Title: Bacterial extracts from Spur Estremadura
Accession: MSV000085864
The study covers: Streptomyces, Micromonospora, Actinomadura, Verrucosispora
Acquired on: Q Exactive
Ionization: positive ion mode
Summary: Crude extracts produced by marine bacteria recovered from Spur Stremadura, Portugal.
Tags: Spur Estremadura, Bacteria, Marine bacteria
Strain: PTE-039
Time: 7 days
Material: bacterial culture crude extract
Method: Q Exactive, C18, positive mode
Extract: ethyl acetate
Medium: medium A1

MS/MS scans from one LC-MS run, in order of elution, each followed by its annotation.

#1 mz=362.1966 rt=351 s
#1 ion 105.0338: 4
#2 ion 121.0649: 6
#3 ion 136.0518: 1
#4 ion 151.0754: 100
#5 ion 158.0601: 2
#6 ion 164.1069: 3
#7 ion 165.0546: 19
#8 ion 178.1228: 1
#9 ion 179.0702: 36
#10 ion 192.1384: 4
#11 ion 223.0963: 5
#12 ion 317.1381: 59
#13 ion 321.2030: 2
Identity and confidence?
Composition C20H28NO5+; not identified further.
Annotated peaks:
- 317.1381 C18H21O5+
- 223.0963 C12H15O4+
- 192.1384 C12H18NO+
- 179.0702 C10H11O3+
- 165.0546 C9H9O3+
- 151.0754 C9H11O2+
- 121.0649 C8H9O+
- 105.0338 C7H5O+

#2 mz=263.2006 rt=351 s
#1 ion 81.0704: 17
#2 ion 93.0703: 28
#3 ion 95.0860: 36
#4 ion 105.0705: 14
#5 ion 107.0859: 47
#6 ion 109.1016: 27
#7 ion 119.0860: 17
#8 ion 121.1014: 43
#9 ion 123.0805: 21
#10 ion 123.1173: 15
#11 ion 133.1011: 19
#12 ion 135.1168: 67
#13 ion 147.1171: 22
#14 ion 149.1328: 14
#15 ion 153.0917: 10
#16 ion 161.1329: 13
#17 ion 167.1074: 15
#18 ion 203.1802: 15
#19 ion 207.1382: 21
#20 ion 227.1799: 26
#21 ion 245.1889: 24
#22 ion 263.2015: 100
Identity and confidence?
Composition C17H27O2+; not identified further.
Annotated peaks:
- 263.2015 C17H27O2+ precursor
- 227.1799 C17H23+
- 207.1382 C13H19O2+
- 203.1802 C15H23+
- 167.1074 C10H15O2+
- 161.1329 C12H17+
- 153.0917 C9H13O2+
- 149.1328 C11H17+
- 147.1171 C11H15+
- 135.1168 C10H15+
- 133.1011 C10H13+
- 123.1173 C9H15+
- 123.0805 C8H11O+
- 121.1014 C9H13+
- 119.0860 C9H11+
- 109.1016 C8H13+
- 107.0859 C8H11+
- 105.0705 C8H9+
- 95.0860 C7H11+
- 93.0703 C7H9+
- 81.0704 C6H9+

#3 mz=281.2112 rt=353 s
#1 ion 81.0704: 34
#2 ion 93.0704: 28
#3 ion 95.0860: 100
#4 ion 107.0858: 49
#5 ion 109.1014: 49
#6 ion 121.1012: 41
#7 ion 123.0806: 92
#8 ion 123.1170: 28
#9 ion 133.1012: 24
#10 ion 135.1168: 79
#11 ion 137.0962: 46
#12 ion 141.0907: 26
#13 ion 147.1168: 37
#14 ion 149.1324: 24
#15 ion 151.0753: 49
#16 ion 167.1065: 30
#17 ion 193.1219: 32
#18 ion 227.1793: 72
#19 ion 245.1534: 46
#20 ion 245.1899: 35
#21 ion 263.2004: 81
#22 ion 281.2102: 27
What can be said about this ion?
Composition C17H29O3+; not identified further.
Annotated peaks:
- 281.2102 C17H29O3+ precursor
- 263.2004 C17H27O2+
- 245.1899 C17H25O+
- 227.1793 C17H23+
- 193.1219 C12H17O2+
- 167.1065 C10H15O2+
- 151.0753 C9H11O2+
- 149.1324 C11H17+
- 147.1168 C11H15+
- 141.0907 C8H13O2+
- 137.0962 C9H13O+
- 135.1168 C10H15+
- 133.1012 C10H13+
- 123.1170 C9H15+
- 123.0806 C8H11O+
- 121.1012 C9H13+
- 109.1014 C8H13+
- 107.0858 C8H11+
- 95.0860 C7H11+
- 93.0704 C7H9+
- 81.0704 C6H9+

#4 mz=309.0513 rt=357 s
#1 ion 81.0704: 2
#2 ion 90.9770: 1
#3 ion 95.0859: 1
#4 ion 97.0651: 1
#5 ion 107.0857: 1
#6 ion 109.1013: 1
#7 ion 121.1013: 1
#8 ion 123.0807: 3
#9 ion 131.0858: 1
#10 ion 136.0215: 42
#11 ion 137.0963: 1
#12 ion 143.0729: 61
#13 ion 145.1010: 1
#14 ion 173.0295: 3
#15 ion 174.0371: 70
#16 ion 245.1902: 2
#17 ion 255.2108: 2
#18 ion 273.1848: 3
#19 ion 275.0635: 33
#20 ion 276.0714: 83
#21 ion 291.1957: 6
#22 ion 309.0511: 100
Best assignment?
Likely formula C17H12N2S2 ([M+H]+, ion C17H13N2S2+).
Annotated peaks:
- 309.0511 C17H13N2S2+ precursor
- 276.0714 C17H12N2S+•
- 275.0635 C17H11N2S+
- 174.0371 C10H8NS+
- 143.0729 C10H9N+•
- 136.0215 C7H6NS+

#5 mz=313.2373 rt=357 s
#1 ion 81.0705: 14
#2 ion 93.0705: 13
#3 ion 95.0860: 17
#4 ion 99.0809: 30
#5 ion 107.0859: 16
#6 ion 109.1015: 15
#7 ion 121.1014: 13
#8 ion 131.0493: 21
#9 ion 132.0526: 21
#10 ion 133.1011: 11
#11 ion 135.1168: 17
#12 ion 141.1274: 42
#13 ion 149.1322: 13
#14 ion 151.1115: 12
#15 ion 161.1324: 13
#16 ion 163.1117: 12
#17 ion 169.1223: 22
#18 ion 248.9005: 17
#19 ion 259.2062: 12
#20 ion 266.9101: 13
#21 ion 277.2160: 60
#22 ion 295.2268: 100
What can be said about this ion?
Composition C18H33O4+; not identified further.
Annotated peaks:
- 295.2268 C18H31O3+
- 277.2160 C18H29O2+
- 259.2062 C18H27O+
- 169.1223 C10H17O2+
- 163.1117 C11H15O+
- 161.1324 C12H17+
- 151.1115 C10H15O+
- 149.1322 C11H17+
- 141.1274 C9H17O+
- 135.1168 C10H15+
- 133.1011 C10H13+
- 131.0493 C9H7O+
- 121.1014 C9H13+
- 109.1015 C8H13+
- 107.0859 C8H11+
- 99.0809 C6H11O+
- 95.0860 C7H11+
- 93.0705 C7H9+
- 81.0705 C6H9+

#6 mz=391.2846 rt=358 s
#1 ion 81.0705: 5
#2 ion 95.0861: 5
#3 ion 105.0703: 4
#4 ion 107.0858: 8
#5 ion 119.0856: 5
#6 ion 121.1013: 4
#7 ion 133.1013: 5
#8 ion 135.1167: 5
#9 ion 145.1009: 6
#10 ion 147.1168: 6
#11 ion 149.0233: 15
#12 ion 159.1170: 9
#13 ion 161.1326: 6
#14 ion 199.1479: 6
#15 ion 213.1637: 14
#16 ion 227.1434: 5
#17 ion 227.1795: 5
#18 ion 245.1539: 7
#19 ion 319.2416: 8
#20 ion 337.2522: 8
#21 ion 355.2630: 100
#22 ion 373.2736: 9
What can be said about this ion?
Neutral formula C24H40O5 ([M+H-H2O]+); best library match cholic acid, SMILES CC(CCC(=O)O)C1CCC2C3C(O)CC4CC(O)CCC4(C)C3CC(O)C12C. Alternative with the same formula: 1beta,3alpha,7alpha-Trihydroxy-5beta-cholan-24-oic Acid (CC(CCC(=O)O)C1CCC2C3C(O)CC4CC(O)CC(O)C4(C)C3CCC12C).
Annotated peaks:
- 373.2736 C24H37O3+
- 355.2630 C24H35O2+
- 337.2522 C24H33O+
- 319.2416 C24H31+
- 245.1539 C16H21O2+
- 227.1795 C17H23+
- 213.1637 C16H21+
- 199.1479 C15H19+
- 161.1326 C12H17+
- 159.1170 C12H15+
- 149.0233 C8H5O3+
- 147.1168 C11H15+
- 145.1009 C11H13+
- 135.1167 C10H15+
- 133.1013 C10H13+
- 121.1013 C9H13+
- 119.0856 C9H11+
- 107.0858 C8H11+
- 105.0703 C8H9+
- 95.0861 C7H11+
- 81.0705 C6H9+

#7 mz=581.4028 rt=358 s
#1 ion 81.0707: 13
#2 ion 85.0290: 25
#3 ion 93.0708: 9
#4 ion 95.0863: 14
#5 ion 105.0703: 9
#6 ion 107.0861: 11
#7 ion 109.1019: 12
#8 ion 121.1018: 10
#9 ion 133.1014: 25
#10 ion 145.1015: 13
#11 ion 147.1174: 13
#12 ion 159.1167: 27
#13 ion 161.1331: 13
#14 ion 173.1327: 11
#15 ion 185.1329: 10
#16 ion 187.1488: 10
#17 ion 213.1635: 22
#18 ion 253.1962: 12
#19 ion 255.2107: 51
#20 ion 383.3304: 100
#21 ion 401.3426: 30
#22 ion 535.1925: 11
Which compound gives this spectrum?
Composition C33H57O8+; not identified further. Likely class: Steroids and steroid derivatives.
Annotated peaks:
- 401.3426 C27H45O2+
- 383.3304 C27H43O+
- 255.2107 C19H27+
- 253.1962 C19H25+
- 213.1635 C16H21+
- 187.1488 C14H19+
- 185.1329 C14H17+
- 173.1327 C13H17+
- 161.1331 C12H17+
- 159.1167 C12H15+
- 147.1174 C11H15+
- 145.1015 C11H13+
- 133.1014 C10H13+
- 121.1018 C9H13+
- 109.1019 C8H13+
- 107.0861 C8H11+
- 105.0703 C8H9+
- 95.0863 C7H11+
- 93.0708 C7H9+
- 85.0290 C4H5O2+
- 81.0707 C6H9+

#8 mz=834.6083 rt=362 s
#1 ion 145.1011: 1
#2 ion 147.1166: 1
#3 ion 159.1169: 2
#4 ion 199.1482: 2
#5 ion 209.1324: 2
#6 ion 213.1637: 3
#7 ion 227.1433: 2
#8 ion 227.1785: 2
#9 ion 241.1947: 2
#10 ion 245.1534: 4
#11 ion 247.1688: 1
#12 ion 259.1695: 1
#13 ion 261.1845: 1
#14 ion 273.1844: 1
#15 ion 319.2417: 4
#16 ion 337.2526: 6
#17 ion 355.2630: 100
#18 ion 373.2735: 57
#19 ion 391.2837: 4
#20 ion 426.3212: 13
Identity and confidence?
Composition C48H84NO10+; not identified further.
Annotated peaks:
- 426.3212 C24H44NO5+
- 373.2735 C24H37O3+
- 355.2630 C24H35O2+
- 337.2526 C24H33O+
- 319.2417 C24H31+

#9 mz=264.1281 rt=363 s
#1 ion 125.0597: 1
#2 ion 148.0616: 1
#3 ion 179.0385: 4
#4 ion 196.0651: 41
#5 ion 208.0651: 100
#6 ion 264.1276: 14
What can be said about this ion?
Likely formula C12H17N5S ([M+H]+, ion C12H18N5S+).
Annotated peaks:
- 264.1276 C12H18N5S+ precursor
- 208.0651 C8H10N5S+
- 196.0651 C7H10N5S+
Candidates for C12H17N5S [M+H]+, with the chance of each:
- 50% CSc1nc(NCC=C(C)C)c2ncn(C)c2n1
- 9% CSc1nc(NCC=C(C)C)c2c(ncn2C)n1
- 3% CSc1nc(NCC=C(C)C)c2n[nH]c(C)c2n1
- 38% none of these

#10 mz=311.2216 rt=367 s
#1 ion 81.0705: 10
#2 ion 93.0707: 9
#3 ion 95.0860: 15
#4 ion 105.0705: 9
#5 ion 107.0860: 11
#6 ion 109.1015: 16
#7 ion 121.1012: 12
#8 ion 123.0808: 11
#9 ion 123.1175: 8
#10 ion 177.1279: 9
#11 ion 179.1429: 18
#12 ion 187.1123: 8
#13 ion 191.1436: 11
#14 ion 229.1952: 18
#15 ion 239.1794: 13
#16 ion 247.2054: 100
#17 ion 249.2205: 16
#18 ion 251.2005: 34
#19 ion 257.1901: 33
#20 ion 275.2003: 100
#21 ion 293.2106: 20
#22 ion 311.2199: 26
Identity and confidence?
Composition C18H31O4+; not identified further.
Annotated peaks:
- 311.2199 C18H31O4+ precursor
- 293.2106 C18H29O3+
- 275.2003 C18H27O2+
- 257.1901 C18H25O+
- 251.2005 C16H27O2+
- 249.2205 C17H29O+
- 247.2054 C17H27O+
- 239.1794 C18H23+
- 229.1952 C17H25+
- 191.1436 C13H19O+
- 179.1429 C12H19O+
- 177.1279 C12H17O+
- 123.1175 C9H15+
- 123.0808 C8H11O+
- 121.1012 C9H13+
- 109.1015 C8H13+
- 107.0860 C8H11+
- 105.0705 C8H9+
- 95.0860 C7H11+
- 93.0707 C7H9+
- 81.0705 C6H9+

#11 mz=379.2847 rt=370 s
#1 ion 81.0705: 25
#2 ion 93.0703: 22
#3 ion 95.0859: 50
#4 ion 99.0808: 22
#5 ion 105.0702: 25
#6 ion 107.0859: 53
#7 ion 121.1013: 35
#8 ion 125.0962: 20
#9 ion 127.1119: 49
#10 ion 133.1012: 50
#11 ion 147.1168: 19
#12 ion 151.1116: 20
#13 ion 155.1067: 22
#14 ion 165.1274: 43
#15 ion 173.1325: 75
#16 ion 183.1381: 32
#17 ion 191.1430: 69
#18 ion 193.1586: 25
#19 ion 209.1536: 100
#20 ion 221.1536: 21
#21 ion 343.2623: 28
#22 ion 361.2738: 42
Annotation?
Tentative composition C23H39O4+.
Annotated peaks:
- 361.2738 C23H37O3+
- 343.2623 C23H35O2+
- 221.1536 C14H21O2+
- 209.1536 C13H21O2+
- 193.1586 C13H21O+
- 191.1430 C13H19O+
- 183.1381 C11H19O2+
- 173.1325 C13H17+
- 165.1274 C11H17O+
- 155.1067 C9H15O2+
- 151.1116 C10H15O+
- 147.1168 C11H15+
- 133.1012 C10H13+
- 127.1119 C8H15O+
- 125.0962 C8H13O+
- 121.1013 C9H13+
- 107.0859 C8H11+
- 105.0702 C8H9+
- 99.0808 C6H11O+
- 95.0859 C7H11+
- 93.0703 C7H9+
- 81.0705 C6H9+

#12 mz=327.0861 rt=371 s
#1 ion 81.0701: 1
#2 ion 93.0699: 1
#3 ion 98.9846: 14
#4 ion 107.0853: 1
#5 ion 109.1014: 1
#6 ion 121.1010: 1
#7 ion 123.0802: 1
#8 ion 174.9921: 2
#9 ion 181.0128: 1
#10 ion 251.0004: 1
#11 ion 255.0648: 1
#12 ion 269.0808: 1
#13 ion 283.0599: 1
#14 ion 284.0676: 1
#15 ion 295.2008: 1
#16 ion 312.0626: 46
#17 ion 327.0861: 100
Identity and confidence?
Likely formula C18H14O6 ([M+H]+, ion C18H15O6+).
Annotated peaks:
- 327.0861 C18H15O6+ precursor
- 312.0626 C17H12O6+•
Candidates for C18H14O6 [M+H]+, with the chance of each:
- 12% COc1ccc(-c2cc(=O)c3c(OC)c4c(cc3o2)OCO4)cc1 (in silico)
- 4% Tlatlancuayin, COc1ccccc1-c1coc2cc3c(c(OC)c2c1=O)OCO3
- 3% Irisolone methyl ether, COc1ccc(-c2coc3cc4c(c(OC)c3c2=O)OCO4)cc1
- 81% none of these

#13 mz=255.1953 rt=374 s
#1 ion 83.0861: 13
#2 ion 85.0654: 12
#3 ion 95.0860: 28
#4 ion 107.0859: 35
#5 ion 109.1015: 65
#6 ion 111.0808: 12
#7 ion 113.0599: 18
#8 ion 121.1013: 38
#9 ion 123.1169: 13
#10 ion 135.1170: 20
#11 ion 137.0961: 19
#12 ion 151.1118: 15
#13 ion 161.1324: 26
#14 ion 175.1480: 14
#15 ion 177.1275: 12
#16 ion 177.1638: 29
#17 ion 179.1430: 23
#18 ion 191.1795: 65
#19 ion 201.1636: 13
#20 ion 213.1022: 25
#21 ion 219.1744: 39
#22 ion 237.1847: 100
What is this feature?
Composition C15H27O3+; not identified further.
Annotated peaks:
- 237.1847 C15H25O2+
- 219.1744 C15H23O+
- 201.1636 C15H21+
- 191.1795 C14H23+
- 179.1430 C12H19O+
- 177.1638 C13H21+
- 177.1275 C12H17O+
- 175.1480 C13H19+
- 161.1324 C12H17+
- 151.1118 C10H15O+
- 137.0961 C9H13O+
- 135.1170 C10H15+
- 123.1169 C9H15+
- 121.1013 C9H13+
- 113.0599 C6H9O2+
- 111.0808 C7H11O+
- 109.1015 C8H13+
- 107.0859 C8H11+
- 95.0860 C7H11+
- 85.0654 C5H9O+
- 83.0861 C6H11+

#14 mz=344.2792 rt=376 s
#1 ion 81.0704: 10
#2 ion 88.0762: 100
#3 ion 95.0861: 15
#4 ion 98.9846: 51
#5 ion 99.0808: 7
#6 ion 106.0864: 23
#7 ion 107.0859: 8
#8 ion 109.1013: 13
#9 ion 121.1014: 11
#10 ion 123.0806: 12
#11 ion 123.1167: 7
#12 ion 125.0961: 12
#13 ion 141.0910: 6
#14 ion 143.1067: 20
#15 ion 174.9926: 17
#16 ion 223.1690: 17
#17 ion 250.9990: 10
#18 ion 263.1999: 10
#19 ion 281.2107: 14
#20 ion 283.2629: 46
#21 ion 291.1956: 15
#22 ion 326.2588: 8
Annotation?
Composition C19H38NO4+; not identified further.
Annotated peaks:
- 283.2629 C18H35O2+
- 281.2107 C17H29O3+
- 263.1999 C17H27O2+
- 143.1067 C8H15O2+
- 141.0910 C8H13O2+
- 125.0961 C8H13O+
- 123.1167 C9H15+
- 123.0806 C8H11O+
- 121.1014 C9H13+
- 109.1013 C8H13+
- 107.0859 C8H11+
- 99.0808 C6H11O+
- 95.0861 C7H11+
- 81.0704 C6H9+

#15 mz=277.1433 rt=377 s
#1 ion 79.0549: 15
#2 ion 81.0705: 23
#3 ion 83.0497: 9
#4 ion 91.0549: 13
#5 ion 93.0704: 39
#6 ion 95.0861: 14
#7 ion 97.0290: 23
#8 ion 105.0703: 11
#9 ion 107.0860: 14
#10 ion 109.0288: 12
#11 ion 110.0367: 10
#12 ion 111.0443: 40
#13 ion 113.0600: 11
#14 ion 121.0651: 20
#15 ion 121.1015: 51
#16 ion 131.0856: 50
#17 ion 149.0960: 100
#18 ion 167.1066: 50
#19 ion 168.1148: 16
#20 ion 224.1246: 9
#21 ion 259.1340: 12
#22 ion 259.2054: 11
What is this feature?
Composition C16H21O4+; not identified further.
Annotated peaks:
- 259.1340 C16H19O3+
- 167.1066 C10H15O2+
- 149.0960 C10H13O+
- 131.0856 C10H11+
- 121.1015 C9H13+
- 121.0651 C8H9O+
- 113.0600 C6H9O2+
- 111.0443 C6H7O2+
- 110.0367 C6H6O2+•
- 109.0288 C6H5O2+
- 107.0860 C8H11+
- 105.0703 C8H9+
- 97.0290 C5H5O2+
- 95.0861 C7H11+
- 93.0704 C7H9+
- 91.0549 C7H7+
- 83.0497 C5H7O+
- 81.0705 C6H9+
- 79.0549 C6H7+

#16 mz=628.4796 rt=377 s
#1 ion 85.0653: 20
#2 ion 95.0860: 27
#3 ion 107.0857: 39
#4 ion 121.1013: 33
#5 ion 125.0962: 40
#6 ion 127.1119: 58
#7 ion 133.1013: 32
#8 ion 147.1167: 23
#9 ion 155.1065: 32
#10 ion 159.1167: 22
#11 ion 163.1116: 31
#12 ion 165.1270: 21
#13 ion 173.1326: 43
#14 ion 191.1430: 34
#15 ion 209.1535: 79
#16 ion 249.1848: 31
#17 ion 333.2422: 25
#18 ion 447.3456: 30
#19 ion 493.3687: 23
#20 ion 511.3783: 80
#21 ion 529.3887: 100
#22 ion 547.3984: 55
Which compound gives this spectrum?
Likely formula C35H62O8 ([M+NH4]+, ion C35H66NO8+).
Annotated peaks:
- 547.3984 C33H55O6+
- 529.3887 C33H53O5+
- 511.3783 C33H51O4+
- 333.2422 C21H33O3+
- 249.1848 C16H25O2+
- 209.1535 C13H21O2+
- 191.1430 C13H19O+
- 173.1326 C13H17+
- 165.1270 C11H17O+
- 163.1116 C11H15O+
- 159.1167 C12H15+
- 155.1065 C9H15O2+
- 147.1167 C11H15+
- 133.1013 C10H13+
- 127.1119 C8H15O+
- 125.0962 C8H13O+
- 121.1013 C9H13+
- 107.0857 C8H11+
- 95.0860 C7H11+
- 85.0653 C5H9O+

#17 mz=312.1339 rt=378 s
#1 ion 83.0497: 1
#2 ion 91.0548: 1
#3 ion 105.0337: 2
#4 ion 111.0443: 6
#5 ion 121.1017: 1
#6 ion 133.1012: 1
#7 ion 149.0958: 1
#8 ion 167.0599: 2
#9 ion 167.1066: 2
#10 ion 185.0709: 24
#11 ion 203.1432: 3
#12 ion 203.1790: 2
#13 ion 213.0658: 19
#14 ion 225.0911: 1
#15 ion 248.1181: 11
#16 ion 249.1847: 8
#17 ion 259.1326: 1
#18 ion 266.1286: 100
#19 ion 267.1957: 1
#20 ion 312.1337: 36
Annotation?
Likely formula C17H17N3O3 ([M+H]+, ion C17H18N3O3+).
Annotated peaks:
- 312.1337 C17H18N3O3+ precursor
- 266.1286 C16H16N3O+
- 248.1181 C16H14N3+
- 213.0658 C12H9N2O2+
- 185.0709 C11H9N2O+
- 111.0443 C6H7O2+
Candidates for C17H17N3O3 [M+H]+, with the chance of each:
- 31% CC(C)C(NC(=O)c1cc2c(cn1)[nH]c1ccccc12)C(=O)O
- 9% CC(C)C(NC(=O)c1nccc2c1[nH]c1ccccc12)C(=O)O (in silico)
- 60% none of these

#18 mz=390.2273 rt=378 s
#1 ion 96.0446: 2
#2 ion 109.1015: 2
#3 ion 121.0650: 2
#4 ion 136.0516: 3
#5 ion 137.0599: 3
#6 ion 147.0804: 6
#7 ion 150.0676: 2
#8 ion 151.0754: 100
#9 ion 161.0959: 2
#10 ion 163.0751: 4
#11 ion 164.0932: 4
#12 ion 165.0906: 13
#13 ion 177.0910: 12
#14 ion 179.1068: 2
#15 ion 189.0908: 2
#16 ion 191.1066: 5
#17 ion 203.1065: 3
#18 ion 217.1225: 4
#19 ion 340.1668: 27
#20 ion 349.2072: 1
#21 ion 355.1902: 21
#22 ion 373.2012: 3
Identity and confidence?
Composition C22H32NO5+; not identified further.
Annotated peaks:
- 355.1902 C22H27O4+
- 340.1668 C21H24O4+•
- 191.1066 C12H15O2+
- 177.0910 C11H13O2+
- 165.0906 C10H13O2+
- 163.0751 C10H11O2+
- 151.0754 C9H11O2+
- 147.0804 C10H11O+

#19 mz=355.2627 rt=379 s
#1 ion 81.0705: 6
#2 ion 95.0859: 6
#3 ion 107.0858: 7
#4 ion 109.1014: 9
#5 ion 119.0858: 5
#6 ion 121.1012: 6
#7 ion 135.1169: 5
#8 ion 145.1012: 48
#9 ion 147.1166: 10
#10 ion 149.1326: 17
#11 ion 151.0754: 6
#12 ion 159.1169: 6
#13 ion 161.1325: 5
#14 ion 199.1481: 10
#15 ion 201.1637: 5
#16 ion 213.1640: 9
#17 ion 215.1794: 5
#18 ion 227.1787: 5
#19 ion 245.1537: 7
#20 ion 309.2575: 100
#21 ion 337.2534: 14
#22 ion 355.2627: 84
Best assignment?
Composition C24H35O2+; not identified further. May be an in-source fragment.
Annotated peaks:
- 355.2627 C24H35O2+ precursor
- 337.2534 C24H33O+
- 309.2575 C23H33+
- 245.1537 C16H21O2+
- 227.1787 C17H23+
- 215.1794 C16H23+
- 213.1640 C16H21+
- 201.1637 C15H21+
- 199.1481 C15H19+
- 161.1325 C12H17+
- 159.1169 C12H15+
- 151.0754 C9H11O2+
- 149.1326 C11H17+
- 147.1166 C11H15+
- 145.1012 C11H13+
- 135.1169 C10H15+
- 121.1012 C9H13+
- 119.0858 C9H11+
- 109.1014 C8H13+
- 107.0858 C8H11+
- 95.0859 C7H11+
- 81.0705 C6H9+

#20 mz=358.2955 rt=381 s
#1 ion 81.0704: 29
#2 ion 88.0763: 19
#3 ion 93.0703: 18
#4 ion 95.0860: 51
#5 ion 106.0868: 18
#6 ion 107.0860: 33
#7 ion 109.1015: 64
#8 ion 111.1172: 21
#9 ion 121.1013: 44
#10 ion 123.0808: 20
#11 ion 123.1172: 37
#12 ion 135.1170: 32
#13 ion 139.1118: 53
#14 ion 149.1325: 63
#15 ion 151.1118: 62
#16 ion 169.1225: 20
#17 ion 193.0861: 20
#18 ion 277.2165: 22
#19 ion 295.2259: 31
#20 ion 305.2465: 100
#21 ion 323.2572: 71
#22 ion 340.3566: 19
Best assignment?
Composition C20H40NO4+; not identified further.
Annotated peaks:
- 323.2572 C20H35O3+
- 305.2465 C20H33O2+
- 295.2259 C18H31O3+
- 277.2165 C18H29O2+
- 169.1225 C10H17O2+
- 151.1118 C10H15O+
- 149.1325 C11H17+
- 139.1118 C9H15O+
- 135.1170 C10H15+
- 123.1172 C9H15+
- 123.0808 C8H11O+
- 121.1013 C9H13+
- 111.1172 C8H15+
- 109.1015 C8H13+
- 107.0860 C8H11+
- 95.0860 C7H11+
- 93.0703 C7H9+
- 81.0704 C6H9+

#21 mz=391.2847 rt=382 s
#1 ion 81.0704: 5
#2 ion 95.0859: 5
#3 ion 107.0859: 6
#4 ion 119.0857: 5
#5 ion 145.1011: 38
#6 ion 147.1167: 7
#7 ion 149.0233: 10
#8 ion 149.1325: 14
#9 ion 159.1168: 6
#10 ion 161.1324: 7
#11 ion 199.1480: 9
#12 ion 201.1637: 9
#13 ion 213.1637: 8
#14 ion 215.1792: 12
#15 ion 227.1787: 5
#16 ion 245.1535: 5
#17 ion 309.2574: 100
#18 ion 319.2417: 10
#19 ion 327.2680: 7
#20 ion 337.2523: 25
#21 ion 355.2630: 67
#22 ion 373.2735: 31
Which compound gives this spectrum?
C24H38O4, seen as [M+H]+. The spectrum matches 12-Ketolithocholic acid, CC(CCC(=O)O)C1CCC2C3CCC4CC(O)CCC4(C)C3CC(=O)C12C (MSI level 2).
Annotated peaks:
- 373.2735 C24H37O3+
- 355.2630 C24H35O2+
- 337.2523 C24H33O+
- 327.2680 C23H35O+
- 319.2417 C24H31+
- 309.2574 C23H33+
- 245.1535 C16H21O2+
- 227.1787 C17H23+
- 215.1792 C16H23+
- 213.1637 C16H21+
- 201.1637 C15H21+
- 199.1480 C15H19+
- 161.1324 C12H17+
- 159.1168 C12H15+
- 149.1325 C11H17+
- 147.1167 C11H15+
- 145.1011 C11H13+
- 119.0857 C9H11+
- 107.0859 C8H11+
- 95.0859 C7H11+
- 81.0704 C6H9+

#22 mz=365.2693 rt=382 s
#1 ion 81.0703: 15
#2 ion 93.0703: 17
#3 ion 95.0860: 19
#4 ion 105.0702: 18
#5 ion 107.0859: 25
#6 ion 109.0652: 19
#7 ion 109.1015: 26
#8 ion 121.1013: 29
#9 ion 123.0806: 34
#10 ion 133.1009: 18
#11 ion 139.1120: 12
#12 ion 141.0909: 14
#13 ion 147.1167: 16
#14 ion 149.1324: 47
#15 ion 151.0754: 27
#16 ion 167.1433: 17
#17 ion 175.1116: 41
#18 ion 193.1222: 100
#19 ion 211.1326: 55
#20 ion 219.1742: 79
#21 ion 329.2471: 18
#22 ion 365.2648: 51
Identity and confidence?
Unknown.

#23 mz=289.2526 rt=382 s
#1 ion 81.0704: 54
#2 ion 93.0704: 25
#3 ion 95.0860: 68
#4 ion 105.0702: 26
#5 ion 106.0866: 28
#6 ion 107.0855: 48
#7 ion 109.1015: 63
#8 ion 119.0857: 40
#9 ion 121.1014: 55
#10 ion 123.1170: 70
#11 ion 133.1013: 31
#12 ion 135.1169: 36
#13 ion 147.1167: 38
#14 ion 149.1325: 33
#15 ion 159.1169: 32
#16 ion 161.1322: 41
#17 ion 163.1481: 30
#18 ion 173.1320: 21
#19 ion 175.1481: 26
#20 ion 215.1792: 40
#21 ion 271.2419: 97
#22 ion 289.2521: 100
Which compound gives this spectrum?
Composition C20H33O+; not identified further.
Annotated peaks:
- 289.2521 C20H33O+ precursor
- 271.2419 C20H31+
- 215.1792 C16H23+
- 175.1481 C13H19+
- 173.1320 C13H17+
- 163.1481 C12H19+
- 161.1322 C12H17+
- 159.1169 C12H15+
- 149.1325 C11H17+
- 147.1167 C11H15+
- 135.1169 C10H15+
- 133.1013 C10H13+
- 123.1170 C9H15+
- 121.1014 C9H13+
- 119.0857 C9H11+
- 109.1015 C8H13+
- 107.0855 C8H11+
- 105.0702 C8H9+
- 95.0860 C7H11+
- 93.0704 C7H9+
- 81.0704 C6H9+

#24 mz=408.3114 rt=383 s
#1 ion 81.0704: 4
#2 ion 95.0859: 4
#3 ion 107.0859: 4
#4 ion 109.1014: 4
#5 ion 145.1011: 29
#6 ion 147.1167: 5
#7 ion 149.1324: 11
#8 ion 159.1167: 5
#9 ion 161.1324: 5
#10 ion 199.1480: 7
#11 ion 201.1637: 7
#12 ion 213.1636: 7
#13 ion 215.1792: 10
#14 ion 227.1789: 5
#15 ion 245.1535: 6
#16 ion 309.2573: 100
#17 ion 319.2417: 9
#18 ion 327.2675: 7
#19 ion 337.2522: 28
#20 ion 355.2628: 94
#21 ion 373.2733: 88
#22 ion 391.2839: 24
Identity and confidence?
[M+NH4]+ of C24H38O4. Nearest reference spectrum 12-Ketolithocholic acid, CC(CCC(=O)O)C1CCC2C3CCC4CC(O)CCC4(C)C3CC(=O)C12C; the fit is partial, so an isomer is as likely.
Annotated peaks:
- 391.2839 C24H39O4+
- 373.2733 C24H37O3+
- 355.2628 C24H35O2+
- 337.2522 C24H33O+
- 309.2573 C23H33+
- 215.1792 C16H23+
- 213.1636 C16H21+
- 201.1637 C15H21+
- 199.1480 C15H19+
- 161.1324 C12H17+
- 159.1167 C12H15+
- 149.1324 C11H17+
- 147.1167 C11H15+
- 145.1011 C11H13+
- 109.1014 C8H13+
- 107.0859 C8H11+
- 95.0859 C7H11+
- 81.0704 C6H9+

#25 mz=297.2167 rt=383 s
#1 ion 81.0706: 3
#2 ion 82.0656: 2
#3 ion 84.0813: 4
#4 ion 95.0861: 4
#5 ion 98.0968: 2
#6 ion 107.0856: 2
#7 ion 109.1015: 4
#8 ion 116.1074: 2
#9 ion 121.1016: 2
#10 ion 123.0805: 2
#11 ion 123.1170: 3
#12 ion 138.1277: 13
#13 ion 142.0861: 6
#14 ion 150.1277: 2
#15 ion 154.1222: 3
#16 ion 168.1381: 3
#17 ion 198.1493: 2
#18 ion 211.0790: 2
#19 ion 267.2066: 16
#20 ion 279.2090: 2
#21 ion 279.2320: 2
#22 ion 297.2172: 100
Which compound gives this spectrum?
Composition C16H29N2O3+; not identified further.
Annotated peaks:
- 297.2172 C16H29N2O3+ precursor
- 267.2066 C15H27N2O2+
- 198.1493 C11H20NO2+
- 168.1381 C10H18NO+
- 154.1222 C9H16NO+
- 150.1277 C10H16N+
- 142.0861 C7H12NO2+
- 138.1277 C9H16N+
- 123.1170 C9H15+
- 123.0805 C8H11O+
- 121.1016 C9H13+
- 116.1074 C6H14NO+
- 109.1015 C8H13+
- 107.0856 C8H11+
- 98.0968 C6H12N+
- 95.0861 C7H11+
- 84.0813 C5H10N+
- 82.0656 C5H8N+
- 81.0706 C6H9+
